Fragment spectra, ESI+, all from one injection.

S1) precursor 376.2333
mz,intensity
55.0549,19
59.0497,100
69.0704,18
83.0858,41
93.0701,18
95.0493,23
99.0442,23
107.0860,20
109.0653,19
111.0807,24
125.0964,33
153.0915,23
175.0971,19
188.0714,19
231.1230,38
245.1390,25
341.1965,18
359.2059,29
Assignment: Ion C18H34NO7+, likely [M+NH4]+ of C18H30O7; structure open. Eluted at 3.5 min.
Assigned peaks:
- m/z 55.0549 C4H7+
- m/z 59.0497 C3H7O+
- m/z 69.0704 C5H9+
- m/z 83.0858 C6H11+
- m/z 93.0701 C7H9+
- m/z 95.0493 C6H7O+
- m/z 99.0442 C5H7O2+
- m/z 107.0860 C8H11+
- m/z 109.0653 C7H9O+
- m/z 111.0807 C7H11O+
- m/z 125.0964 C8H13O+
- m/z 153.0915 C9H13O2+
- m/z 175.0971 C8H15O4+
- m/z 188.0714 C11H10NO2+
- m/z 231.1230 C11H19O5+
- m/z 245.1390 C12H21O5+
- m/z 341.1965 C18H29O6+ (loss of H2O + NH3)
- m/z 359.2059 C18H31O7+ (loss of NH3)

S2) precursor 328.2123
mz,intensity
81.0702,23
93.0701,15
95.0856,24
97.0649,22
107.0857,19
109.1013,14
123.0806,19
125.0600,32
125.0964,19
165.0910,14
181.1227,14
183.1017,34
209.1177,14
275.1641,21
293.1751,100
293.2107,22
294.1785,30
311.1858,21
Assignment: Tentative composition C17H30NO5+. Eluted at 4.1 min.
Assigned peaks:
- m/z 81.0702 C6H9+
- m/z 93.0701 C7H9+
- m/z 95.0856 C7H11+
- m/z 97.0649 C6H9O+
- m/z 107.0857 C8H11+
- m/z 109.1013 C8H13+
- m/z 123.0806 C8H11O+
- m/z 125.0600 C7H9O2+
- m/z 125.0964 C8H13O+
- m/z 165.0910 C10H13O2+
- m/z 181.1227 C11H17O2+
- m/z 183.1017 C10H15O3+
- m/z 209.1177 C12H17O3+
- m/z 275.1641 C17H23O3+ (loss of 2 H2O + NH3)
- m/z 293.1751 C17H25O4+ (loss of H2O + NH3)
- m/z 311.1858 C17H27O5+ (loss of NH3)

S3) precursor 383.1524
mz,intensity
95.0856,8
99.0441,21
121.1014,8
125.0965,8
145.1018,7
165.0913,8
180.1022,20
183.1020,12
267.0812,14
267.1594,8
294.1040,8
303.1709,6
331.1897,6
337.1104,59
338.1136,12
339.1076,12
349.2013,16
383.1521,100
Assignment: Ion C22H24ClN2O2+, likely [M+H]+ of C22H23ClN2O2; structure open. Likely class: Benzazepines. Eluted at 4.1 min.
Assigned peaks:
- m/z 95.0856 C7H11+
- m/z 99.0441 C5H7O2+
- m/z 121.1014 C9H13+
- m/z 125.0965 C8H13O+
- m/z 145.1018 C11H13+
- m/z 165.0913 C10H13O2+
- m/z 180.1022 C10H14NO2+
- m/z 267.0812 C17H14ClN+•
- m/z 294.1040 C19H17ClN+ (loss of C3H7NO2)
- m/z 337.1104 C20H18ClN2O+ (loss of C2H6O)
- m/z 383.1521 precursor
Candidates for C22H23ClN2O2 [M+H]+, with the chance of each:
- CCOC(=O)N1CC=C(C2c3ccc(Cl)cc3CCc3cccnc32)CC1 (0.18)
- none of these (0.82)

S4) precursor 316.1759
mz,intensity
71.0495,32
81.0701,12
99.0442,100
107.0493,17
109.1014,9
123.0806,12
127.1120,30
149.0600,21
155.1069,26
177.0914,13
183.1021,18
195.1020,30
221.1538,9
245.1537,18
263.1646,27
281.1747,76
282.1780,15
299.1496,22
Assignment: Ion C15H26NO6+, likely [M+NH4]+ of C15H22O6; structure open. Eluted at 3.6 min.
Assigned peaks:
- m/z 71.0495 C4H7O+
- m/z 81.0701 C6H9+
- m/z 99.0442 C5H7O2+
- m/z 107.0493 C7H7O+
- m/z 109.1014 C8H13+
- m/z 123.0806 C8H11O+
- m/z 127.1120 C8H15O+
- m/z 149.0600 C9H9O2+
- m/z 155.1069 C9H15O2+
- m/z 183.1021 C10H15O3+
- m/z 195.1020 C11H15O3+
- m/z 221.1538 C14H21O2+ (loss of CH5NO4)
- m/z 299.1496 C15H23O6+ (loss of NH3)

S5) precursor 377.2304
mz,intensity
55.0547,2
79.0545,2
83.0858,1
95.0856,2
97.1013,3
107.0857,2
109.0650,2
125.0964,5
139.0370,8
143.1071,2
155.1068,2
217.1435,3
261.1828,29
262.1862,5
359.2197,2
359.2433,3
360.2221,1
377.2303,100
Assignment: Ion C20H34NaO5+, likely [M+Na]+ of C20H34O5; structure open. Eluted at 3.7 min.
Assigned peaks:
- m/z 55.0547 C4H7+
- m/z 79.0545 C6H7+
- m/z 83.0858 C6H11+
- m/z 95.0856 C7H11+
- m/z 97.1013 C7H13+
- m/z 107.0857 C8H11+
- m/z 109.0650 C7H9O+
- m/z 125.0964 C8H13O+
- m/z 139.0370 C5H8NaO3+
- m/z 143.1071 C8H15O2+
- m/z 155.1068 C9H15O2+
- m/z 217.1435 C11H21O4+
- m/z 261.1828 C15H26NaO2+
- m/z 359.2197 C20H32NaO4+ (loss of H2O)
- m/z 377.2303 precursor

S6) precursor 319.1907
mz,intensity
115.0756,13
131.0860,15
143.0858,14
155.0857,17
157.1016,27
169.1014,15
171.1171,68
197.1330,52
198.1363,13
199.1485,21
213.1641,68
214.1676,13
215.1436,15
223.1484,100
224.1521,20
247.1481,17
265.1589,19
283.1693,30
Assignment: Ion C19H27O4+, likely [M+H]+ of C19H26O4; structure open. Eluted at 4.0 min.
Assigned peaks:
- m/z 115.0756 C6H11O2+
- m/z 131.0860 C10H11+
- m/z 143.0858 C11H11+
- m/z 155.0857 C12H11+
- m/z 157.1016 C12H13+
- m/z 169.1014 C13H13+
- m/z 171.1171 C13H15+
- m/z 197.1330 C15H17+
- m/z 199.1485 C15H19+
- m/z 213.1641 C16H21+
- m/z 215.1436 C15H19O+
- m/z 223.1484 C17H19+ (loss of C2H8O4)
- m/z 247.1481 C19H19+ (loss of H8O4)
- m/z 265.1589 C19H21O+ (loss of 3 H2O)
- m/z 283.1693 C19H23O2+ (loss of 2 H2O)

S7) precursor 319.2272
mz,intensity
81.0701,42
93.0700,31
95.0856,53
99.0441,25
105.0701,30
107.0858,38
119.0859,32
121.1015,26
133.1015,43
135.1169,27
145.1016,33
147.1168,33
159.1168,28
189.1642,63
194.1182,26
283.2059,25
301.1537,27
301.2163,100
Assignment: Composition C20H31O3+; not identified further. Eluted at 3.7 min.
Assigned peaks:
- m/z 81.0701 C6H9+
- m/z 93.0700 C7H9+
- m/z 95.0856 C7H11+
- m/z 99.0441 C5H7O2+
- m/z 105.0701 C8H9+
- m/z 107.0858 C8H11+
- m/z 119.0859 C9H11+
- m/z 121.1015 C9H13+
- m/z 133.1015 C10H13+
- m/z 135.1169 C10H15+
- m/z 145.1016 C11H13+
- m/z 147.1168 C11H15+
- m/z 159.1168 C12H15+
- m/z 189.1642 C14H21+
- m/z 283.2059 C20H27O+ (loss of 2 H2O)
- m/z 301.2163 C20H29O2+ (loss of H2O)

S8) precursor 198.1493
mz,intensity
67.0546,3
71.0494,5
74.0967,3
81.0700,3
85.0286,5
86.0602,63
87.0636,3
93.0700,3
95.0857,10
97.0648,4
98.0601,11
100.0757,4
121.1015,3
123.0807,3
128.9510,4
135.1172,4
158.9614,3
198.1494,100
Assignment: Composition C11H20NO2+; not identified further. Eluted at 3.6 min.
Assigned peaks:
- m/z 67.0546 C5H7+
- m/z 71.0494 C4H7O+
- m/z 74.0967 C4H12N+
- m/z 81.0700 C6H9+
- m/z 85.0286 C4H5O2+
- m/z 86.0602 C4H8NO+
- m/z 93.0700 C7H9+
- m/z 95.0857 C7H11+
- m/z 97.0648 C6H9O+
- m/z 98.0601 C5H8NO+
- m/z 100.0757 C5H10NO+ (loss of C6H10O)
- m/z 121.1015 C9H13+ (loss of C2H7NO2)
- m/z 123.0807 C8H11O+ (loss of C3H9NO)
- m/z 135.1172 C10H15+ (loss of CH5NO2)
- m/z 198.1494 precursor

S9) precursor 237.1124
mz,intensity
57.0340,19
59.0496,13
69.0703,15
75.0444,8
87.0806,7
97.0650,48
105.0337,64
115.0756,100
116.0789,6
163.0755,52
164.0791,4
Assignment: Ion C13H17O4+, likely [M+H]+ of C13H16O4; structure open. Likely class: Benzene and substituted derivatives. Eluted at 4.1 min.
Assigned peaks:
- m/z 57.0340 C3H5O+
- m/z 59.0496 C3H7O+
- m/z 69.0703 C5H9+
- m/z 75.0444 C3H7O2+
- m/z 87.0806 C5H11O+
- m/z 97.0650 C6H9O+
- m/z 105.0337 C7H5O+
- m/z 115.0756 C6H11O2+
- m/z 163.0755 C10H11O2+ (loss of C3H6O2)

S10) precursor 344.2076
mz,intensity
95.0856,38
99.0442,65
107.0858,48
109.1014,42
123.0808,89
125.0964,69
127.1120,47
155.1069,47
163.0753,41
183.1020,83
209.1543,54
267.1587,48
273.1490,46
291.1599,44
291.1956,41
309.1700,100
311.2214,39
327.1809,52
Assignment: Ion C17H30NO6+, likely [M+NH4]+ of C17H26O6; structure open. Eluted at 3.5 min.
Assigned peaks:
- m/z 95.0856 C7H11+
- m/z 99.0442 C5H7O2+
- m/z 107.0858 C8H11+
- m/z 109.1014 C8H13+
- m/z 123.0808 C8H11O+
- m/z 125.0964 C8H13O+
- m/z 127.1120 C8H15O+
- m/z 155.1069 C9H15O2+
- m/z 163.0753 C10H11O2+
- m/z 183.1020 C10H15O3+
- m/z 209.1543 C13H21O2+
- m/z 267.1587 C15H23O4+ (loss of C2H7NO2)
- m/z 273.1490 C17H21O3+ (loss of H9NO3)
- m/z 291.1599 C17H23O4+ (loss of 2 H2O + NH3)
- m/z 309.1700 C17H25O5+ (loss of H2O + NH3)
- m/z 327.1809 C17H27O6+ (loss of NH3)

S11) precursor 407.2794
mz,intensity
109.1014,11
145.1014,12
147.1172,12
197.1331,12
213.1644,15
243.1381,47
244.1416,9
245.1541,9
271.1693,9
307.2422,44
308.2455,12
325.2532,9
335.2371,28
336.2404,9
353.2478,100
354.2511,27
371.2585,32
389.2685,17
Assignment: C24H38O5, seen as [M+H]+. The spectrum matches 3-alpha-7-beta-12-keto, CC(CCC(=O)O)C1CCC2C3C(O)CC4CC(O)CCC4(C)C3CC(=O)C12C (MSI level 2). Regioisomers cannot be ruled out by MS2. Class: Lipids and lipid-like molecules > Steroids and steroid derivatives. Eluted at 4.1 min.
Assigned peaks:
- m/z 109.1014 C8H13+
- m/z 145.1014 C11H13+
- m/z 147.1172 C11H15+
- m/z 197.1331 C15H17+
- m/z 213.1644 C16H21+
- m/z 245.1541 C16H21O2+
- m/z 307.2422 C23H31+
- m/z 325.2532 C23H33O+ (loss of CH6O4)
- m/z 335.2371 C24H31O+ (loss of H8O4)
- m/z 353.2478 C24H33O2+ (loss of 3 H2O)
- m/z 371.2585 C24H35O3+ (loss of 2 H2O)
- m/z 389.2685 C24H37O4+ (loss of H2O)

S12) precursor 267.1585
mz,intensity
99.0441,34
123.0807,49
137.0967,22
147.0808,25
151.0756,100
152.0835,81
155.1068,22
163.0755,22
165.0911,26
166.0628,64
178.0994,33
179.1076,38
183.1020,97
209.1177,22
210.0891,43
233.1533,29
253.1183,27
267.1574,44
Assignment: Composition C15H23O4+; not identified further. Eluted at 3.4 min.
Assigned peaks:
- m/z 99.0441 C5H7O2+
- m/z 123.0807 C8H11O+
- m/z 137.0967 C9H13O+
- m/z 147.0808 C10H11O+
- m/z 151.0756 C9H11O2+
- m/z 152.0835 C9H12O2+•
- m/z 155.1068 C9H15O2+
- m/z 163.0755 C10H11O2+
- m/z 165.0911 C10H13O2+
- m/z 166.0628 C9H10O3+•
- m/z 178.0994 C11H14O2+•
- m/z 179.1076 C11H15O2+ (loss of C4H8O2)
- m/z 183.1020 C10H15O3+ (loss of C5H8O)
- m/z 209.1177 C12H17O3+ (loss of C3H6O)
- m/z 210.0891 C11H14O4+•
- m/z 267.1574 precursor

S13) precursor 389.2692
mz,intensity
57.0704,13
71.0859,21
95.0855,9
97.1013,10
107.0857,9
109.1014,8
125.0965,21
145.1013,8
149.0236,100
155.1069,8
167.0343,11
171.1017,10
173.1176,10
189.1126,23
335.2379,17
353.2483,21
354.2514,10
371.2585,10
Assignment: Composition C24H37O4+; not identified further. Eluted at 4.1 min.
Assigned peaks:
- m/z 57.0704 C4H9+
- m/z 71.0859 C5H11+
- m/z 95.0855 C7H11+
- m/z 97.1013 C7H13+
- m/z 107.0857 C8H11+
- m/z 109.1014 C8H13+
- m/z 125.0965 C8H13O+
- m/z 145.1013 C11H13+
- m/z 149.0236 C8H5O3+
- m/z 155.1069 C9H15O2+
- m/z 167.0343 C8H7O4+
- m/z 171.1017 C9H15O3+
- m/z 173.1176 C9H17O3+
- m/z 189.1126 C9H17O4+
- m/z 335.2379 C24H31O+ (loss of 3 H2O)
- m/z 353.2483 C24H33O2+ (loss of 2 H2O)
- m/z 371.2585 C24H35O3+ (loss of H2O)

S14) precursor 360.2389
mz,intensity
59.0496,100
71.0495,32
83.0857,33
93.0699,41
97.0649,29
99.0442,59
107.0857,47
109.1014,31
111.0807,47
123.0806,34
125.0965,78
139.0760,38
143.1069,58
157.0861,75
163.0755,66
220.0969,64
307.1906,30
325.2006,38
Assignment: Ion C18H34NO6+, likely [M+NH4]+ of C18H30O6; structure open. Eluted at 3.5 min.
Assigned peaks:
- m/z 59.0496 C3H7O+
- m/z 71.0495 C4H7O+
- m/z 83.0857 C6H11+
- m/z 93.0699 C7H9+
- m/z 97.0649 C6H9O+
- m/z 99.0442 C5H7O2+
- m/z 107.0857 C8H11+
- m/z 109.1014 C8H13+
- m/z 111.0807 C7H11O+
- m/z 123.0806 C8H11O+
- m/z 125.0965 C8H13O+
- m/z 139.0760 C8H11O2+
- m/z 143.1069 C8H15O2+
- m/z 157.0861 C8H13O3+
- m/z 163.0755 C10H11O2+
- m/z 307.1906 C18H27O4+ (loss of 2 H2O + NH3)
- m/z 325.2006 C18H29O5+ (loss of H2O + NH3)

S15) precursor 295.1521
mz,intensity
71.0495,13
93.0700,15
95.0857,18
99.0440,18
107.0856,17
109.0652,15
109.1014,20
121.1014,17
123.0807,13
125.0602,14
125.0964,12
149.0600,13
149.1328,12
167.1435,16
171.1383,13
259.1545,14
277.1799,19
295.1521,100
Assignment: Composition C14H24NaO5+; not identified further. Another ion of the same compound would help confirm this. Eluted at 3.3 min.
Assigned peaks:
- m/z 71.0495 C4H7O+
- m/z 93.0700 C7H9+
- m/z 95.0857 C7H11+
- m/z 99.0440 C5H7O2+
- m/z 107.0856 C8H11+
- m/z 109.0652 C7H9O+
- m/z 109.1014 C8H13+
- m/z 121.1014 C9H13+
- m/z 123.0807 C8H11O+
- m/z 125.0602 C7H9O2+
- m/z 125.0964 C8H13O+
- m/z 149.0600 C9H9O2+
- m/z 149.1328 C11H17+
- m/z 167.1435 C11H19O+
- m/z 171.1383 C10H19O2+
- m/z 259.1545 C13H23O5+ (loss of CHNa)
- m/z 295.1521 precursor

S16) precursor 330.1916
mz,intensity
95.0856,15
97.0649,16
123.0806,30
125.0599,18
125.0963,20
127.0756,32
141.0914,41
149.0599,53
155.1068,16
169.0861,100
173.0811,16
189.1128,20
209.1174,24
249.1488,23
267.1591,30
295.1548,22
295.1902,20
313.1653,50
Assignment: Composition C16H28NO6+; not identified further. Eluted at 3.5 min.
Assigned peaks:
- m/z 95.0856 C7H11+
- m/z 97.0649 C6H9O+
- m/z 123.0806 C8H11O+
- m/z 125.0599 C7H9O2+
- m/z 125.0963 C8H13O+
- m/z 127.0756 C7H11O2+
- m/z 141.0914 C8H13O2+
- m/z 149.0599 C9H9O2+
- m/z 155.1068 C9H15O2+
- m/z 169.0861 C9H13O3+
- m/z 173.0811 C8H13O4+
- m/z 189.1128 C9H17O4+
- m/z 209.1174 C12H17O3+
- m/z 249.1488 C15H21O3+ (loss of CH7NO3)
- m/z 267.1591 C15H23O4+ (loss of CH5NO2)
- m/z 295.1548 C16H23O5+ (loss of H2O + NH3)
- m/z 313.1653 C16H25O6+ (loss of NH3)

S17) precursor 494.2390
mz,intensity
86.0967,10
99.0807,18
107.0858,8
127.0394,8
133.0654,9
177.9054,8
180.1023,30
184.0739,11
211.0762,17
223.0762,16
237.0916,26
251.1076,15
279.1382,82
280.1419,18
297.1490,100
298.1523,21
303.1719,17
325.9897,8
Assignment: Composition C25H36NO9+; not identified further. Eluted at 3.2 min.
Assigned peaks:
- m/z 99.0807 C6H11O+
- m/z 107.0858 C8H11+
- m/z 127.0394 C6H7O3+
- m/z 133.0654 C9H9O+
- m/z 180.1023 C10H14NO2+
- m/z 184.0739 C9H12O4+•
- m/z 211.0762 C14H11O2+
- m/z 223.0762 C15H11O2+
- m/z 237.0916 C16H13O2+
- m/z 251.1076 C17H15O2+
- m/z 297.1490 C19H21O3+

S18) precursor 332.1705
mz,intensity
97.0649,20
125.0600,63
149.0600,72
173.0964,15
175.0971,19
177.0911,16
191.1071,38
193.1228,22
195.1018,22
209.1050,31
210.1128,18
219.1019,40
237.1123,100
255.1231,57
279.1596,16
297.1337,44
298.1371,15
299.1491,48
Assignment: Composition C15H26NO7+; not identified further. Eluted at 3.2 min.
Assigned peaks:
- m/z 97.0649 C6H9O+
- m/z 125.0600 C7H9O2+
- m/z 149.0600 C9H9O2+
- m/z 173.0964 C12H13O+
- m/z 175.0971 C8H15O4+
- m/z 177.0911 C11H13O2+
- m/z 191.1071 C12H15O2+
- m/z 193.1228 C12H17O2+
- m/z 195.1018 C11H15O3+
- m/z 209.1050 C11H15NO3+•
- m/z 210.1128 C11H16NO3+
- m/z 219.1019 C13H15O3+
- m/z 237.1123 C13H17O4+ (loss of C2H9NO3)
- m/z 255.1231 C13H19O5+ (loss of C2H7NO2)
- m/z 297.1337 C15H21O6+ (loss of H2O + NH3)

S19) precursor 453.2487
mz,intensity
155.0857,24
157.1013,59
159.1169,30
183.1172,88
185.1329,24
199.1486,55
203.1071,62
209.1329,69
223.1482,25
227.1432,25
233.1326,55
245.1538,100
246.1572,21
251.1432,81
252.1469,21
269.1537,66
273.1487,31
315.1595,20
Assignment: Ion C24H37O8+, likely [M+H]+ of C24H36O8; structure open. Eluted at 3.9 min.
Assigned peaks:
- m/z 155.0857 C12H11+
- m/z 157.1013 C12H13+
- m/z 159.1169 C12H15+
- m/z 183.1172 C14H15+
- m/z 185.1329 C14H17+
- m/z 199.1486 C15H19+
- m/z 203.1071 C13H15O2+
- m/z 209.1329 C16H17+
- m/z 223.1482 C17H19+
- m/z 227.1432 C16H19O+
- m/z 233.1326 C18H17+
- m/z 245.1538 C16H21O2+
- m/z 273.1487 C17H21O3+
Candidates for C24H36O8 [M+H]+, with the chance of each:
- CCC(C)C(=O)OC1CC(C(=O)O)C=C2C=CC(C)C(CCC(O)CC(O)CC(=O)O)C21 (0.44)
- CCC(C)C(=O)OC1(O)C2C(=CC(C)C1(O)O)C=CC(C)C2CCC1CC(O)CC(=O)O1 (0.04)
- none of these (0.52)

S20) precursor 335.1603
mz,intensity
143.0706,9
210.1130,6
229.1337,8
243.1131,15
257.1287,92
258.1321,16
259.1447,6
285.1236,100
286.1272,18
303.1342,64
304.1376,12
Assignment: Ion C17H23N2O5+, likely [M+H]+ of C17H22N2O5; structure open. Eluted at 3.3 min.
Assigned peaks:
- m/z 143.0706 C7H11O3+
- m/z 210.1130 C11H16NO3+
- m/z 229.1337 C14H17N2O+
- m/z 243.1131 C14H15N2O2+ (loss of C3H8O3)
- m/z 257.1287 C15H17N2O2+ (loss of C2H6O3)
- m/z 259.1447 C15H19N2O2+ (loss of C2H4O3)
- m/z 285.1236 C16H17N2O3+ (loss of CH6O2)
- m/z 303.1342 C16H19N2O4+ (loss of CH4O)

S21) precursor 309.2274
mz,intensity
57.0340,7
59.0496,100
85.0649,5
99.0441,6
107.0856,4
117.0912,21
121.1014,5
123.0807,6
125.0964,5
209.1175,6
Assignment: Ion C15H33O6+, likely [M+H]+ of C15H32O6; structure open. Likely class: Organooxygen compounds. Eluted at 3.1 min.
Assigned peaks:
- m/z 57.0340 C3H5O+
- m/z 59.0496 C3H7O+
- m/z 85.0649 C5H9O+
- m/z 99.0441 C5H7O2+
- m/z 107.0856 C8H11+
- m/z 117.0912 C6H13O2+
- m/z 121.1014 C9H13+
- m/z 123.0807 C8H11O+
- m/z 125.0964 C8H13O+
Candidates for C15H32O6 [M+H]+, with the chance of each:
- PPG (5), CC(O)COC(C)COC(C)COC(C)COC(C)CO (0.27)
- none of these (0.73)

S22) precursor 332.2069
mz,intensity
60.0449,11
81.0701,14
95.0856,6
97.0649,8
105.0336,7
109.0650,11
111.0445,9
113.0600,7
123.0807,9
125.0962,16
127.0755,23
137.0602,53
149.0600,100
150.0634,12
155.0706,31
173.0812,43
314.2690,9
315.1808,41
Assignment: Composition C16H30NO6+; not identified further. Eluted at 4.0 min.
Assigned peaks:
- m/z 81.0701 C6H9+
- m/z 95.0856 C7H11+
- m/z 97.0649 C6H9O+
- m/z 105.0336 C7H5O+
- m/z 109.0650 C7H9O+
- m/z 111.0445 C6H7O2+
- m/z 113.0600 C6H9O2+
- m/z 123.0807 C8H11O+
- m/z 125.0962 C8H13O+
- m/z 127.0755 C7H11O2+
- m/z 137.0602 C8H9O2+
- m/z 149.0600 C9H9O2+
- m/z 155.0706 C8H11O3+
- m/z 173.0812 C8H13O4+
- m/z 315.1808 C16H27O6+ (loss of NH3)

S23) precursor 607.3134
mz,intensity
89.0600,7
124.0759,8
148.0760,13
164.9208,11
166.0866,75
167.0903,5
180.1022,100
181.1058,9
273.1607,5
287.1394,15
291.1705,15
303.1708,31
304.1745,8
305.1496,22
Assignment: Composition C33H43N4O7+; not identified further. Likely class: Tetrapyrroles and derivatives. Eluted at 3.9 min.
Assigned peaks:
- m/z 124.0759 C7H10NO+
- m/z 148.0760 C9H10NO+
- m/z 166.0866 C9H12NO2+
- m/z 180.1022 C10H14NO2+
- m/z 273.1607 C16H21N2O2+
- m/z 287.1394 C16H19N2O3+
- m/z 291.1705 C16H23N2O3+
- m/z 303.1708 C17H23N2O3+
- m/z 305.1496 C16H21N2O4+

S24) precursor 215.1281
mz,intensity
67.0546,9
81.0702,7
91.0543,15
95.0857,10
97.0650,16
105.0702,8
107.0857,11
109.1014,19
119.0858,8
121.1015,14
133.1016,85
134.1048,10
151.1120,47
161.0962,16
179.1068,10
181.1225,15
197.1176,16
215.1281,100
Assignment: Composition C11H19O4+; not identified further. Eluted at 3.3 min.
Assigned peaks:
- m/z 67.0546 C5H7+
- m/z 81.0702 C6H9+
- m/z 91.0543 C7H7+
- m/z 95.0857 C7H11+
- m/z 97.0650 C6H9O+
- m/z 105.0702 C8H9+
- m/z 107.0857 C8H11+
- m/z 109.1014 C8H13+
- m/z 119.0858 C9H11+ (loss of C2H8O4)
- m/z 121.1015 C9H13+ (loss of C2H6O4)
- m/z 133.1016 C10H13+ (loss of CH6O4)
- m/z 151.1120 C10H15O+ (loss of CH2O2 + H2O)
- m/z 161.0962 C11H13O+ (loss of 3 H2O)
- m/z 179.1068 C11H15O2+ (loss of 2 H2O)
- m/z 197.1176 C11H17O3+ (loss of H2O)
- m/z 215.1281 precursor

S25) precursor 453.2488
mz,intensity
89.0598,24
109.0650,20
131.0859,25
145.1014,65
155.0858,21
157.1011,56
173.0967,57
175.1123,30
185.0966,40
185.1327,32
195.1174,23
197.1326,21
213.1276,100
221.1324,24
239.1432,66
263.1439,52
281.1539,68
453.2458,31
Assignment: Ion C24H37O8+, likely [M+H]+ of C24H36O8; structure open. Eluted at 3.4 min.
Assigned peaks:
- m/z 89.0598 C4H9O2+
- m/z 109.0650 C7H9O+
- m/z 131.0859 C10H11+
- m/z 145.1014 C11H13+
- m/z 155.0858 C12H11+
- m/z 157.1011 C12H13+
- m/z 173.0967 C12H13O+
- m/z 175.1123 C12H15O+
- m/z 185.0966 C13H13O+
- m/z 185.1327 C14H17+
- m/z 195.1174 C15H15+
- m/z 197.1326 C15H17+
- m/z 213.1276 C15H17O+
- m/z 221.1324 C17H17+
- m/z 239.1432 C17H19O+
- m/z 453.2458 precursor

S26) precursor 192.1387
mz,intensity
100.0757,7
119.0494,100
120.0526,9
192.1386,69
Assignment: Neutral formula C12H17NO ([M+H]+); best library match DEET, SMILES CCN(CC)C(=O)c1cccc(C)c1. Belongs to Benzene and substituted derivatives. Eluted at 4.0 min.
Assigned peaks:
- m/z 100.0757 C5H10NO+ (piece *C(=O)N(CC)CC)
- m/z 119.0494 C8H7O+ (piece *C(=O)c1cccc(C)c1)
- m/z 192.1386 precursor

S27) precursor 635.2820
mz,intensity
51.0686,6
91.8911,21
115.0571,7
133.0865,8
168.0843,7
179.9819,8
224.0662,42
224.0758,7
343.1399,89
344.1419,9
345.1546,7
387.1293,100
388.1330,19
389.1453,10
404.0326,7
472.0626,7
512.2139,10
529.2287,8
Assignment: No annotation. Eluted at 3.4 min.

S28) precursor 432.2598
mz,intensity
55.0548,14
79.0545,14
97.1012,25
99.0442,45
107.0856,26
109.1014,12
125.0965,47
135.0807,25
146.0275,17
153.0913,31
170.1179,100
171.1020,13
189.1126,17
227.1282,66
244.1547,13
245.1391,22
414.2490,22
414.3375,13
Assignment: Composition C21H38NO8+; not identified further. Eluted at 3.7 min.
Assigned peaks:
- m/z 55.0548 C4H7+
- m/z 79.0545 C6H7+
- m/z 97.1012 C7H13+
- m/z 99.0442 C5H7O2+
- m/z 107.0856 C8H11+
- m/z 109.1014 C8H13+
- m/z 125.0965 C8H13O+
- m/z 135.0807 C9H11O+
- m/z 153.0913 C9H13O2+
- m/z 170.1179 C9H16NO2+
- m/z 171.1020 C9H15O3+
- m/z 189.1126 C9H17O4+
- m/z 227.1282 C12H19O4+
- m/z 244.1547 C12H22NO4+
- m/z 245.1391 C12H21O5+
- m/z 414.2490 C21H36NO7+ (loss of H2O)

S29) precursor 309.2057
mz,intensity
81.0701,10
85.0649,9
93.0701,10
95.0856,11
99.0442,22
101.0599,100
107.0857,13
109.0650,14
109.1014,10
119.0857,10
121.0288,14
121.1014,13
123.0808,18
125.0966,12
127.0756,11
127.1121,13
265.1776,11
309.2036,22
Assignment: Composition C18H29O4+; not identified further. Eluted at 3.4 min.
Assigned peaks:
- m/z 81.0701 C6H9+
- m/z 85.0649 C5H9O+
- m/z 93.0701 C7H9+
- m/z 95.0856 C7H11+
- m/z 99.0442 C5H7O2+
- m/z 101.0599 C5H9O2+
- m/z 107.0857 C8H11+
- m/z 109.0650 C7H9O+
- m/z 109.1014 C8H13+
- m/z 119.0857 C9H11+
- m/z 121.0288 C7H5O2+
- m/z 121.1014 C9H13+
- m/z 123.0808 C8H11O+
- m/z 125.0966 C8H13O+
- m/z 127.0756 C7H11O2+
- m/z 127.1121 C8H15O+
- m/z 309.2036 precursor

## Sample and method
Organism: Homo sapiens
Acquired on: Q Exactive
Study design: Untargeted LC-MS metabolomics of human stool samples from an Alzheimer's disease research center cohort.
Sample: material: stool
Data set: U19 Stanford ADRC Samples
